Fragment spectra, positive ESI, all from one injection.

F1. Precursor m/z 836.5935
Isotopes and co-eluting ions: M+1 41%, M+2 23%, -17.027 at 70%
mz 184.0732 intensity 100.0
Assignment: No annotation. tR 7.7 min. Collision energy 30.

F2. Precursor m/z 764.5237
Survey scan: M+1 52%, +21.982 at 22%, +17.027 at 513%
mz 86.0966 intensity 5.1 "C5H12N+"
mz 95.0852 intensity 6.0 "C7H11+"
mz 170.0581 intensity 11.4 "C4H13NO4P+"
mz 184.0730 intensity 100.0 "C5H15NO4P+"
mz 482.4266 intensity 4.5
mz 595.4760 intensity 14.7
mz 757.8624 intensity 5.1
Assignment: The ion is C43H75NO8P+. Likely class: Glycerophospholipids. Confidence 0.96. tR 7.7 min. Collision energy 30.

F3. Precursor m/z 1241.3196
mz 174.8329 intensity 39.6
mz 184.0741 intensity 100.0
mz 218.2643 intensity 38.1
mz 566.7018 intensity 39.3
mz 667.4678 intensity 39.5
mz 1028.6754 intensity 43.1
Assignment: No confident match or formula. tR 7.7 min. Collision energy 30.

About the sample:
Source: Caenorhabditis elegans
Instrument: Thermo Orbitrap ID-X Tribrid
Sample metadata: material: whole worms (day 1 adults); genotype: wild type; method: positive mode lipidomics, C18; medium: NGM plates with OP50, 51 mM NaCl; time: day 1 adult; sample source: C.Elegans tissue
Dataset: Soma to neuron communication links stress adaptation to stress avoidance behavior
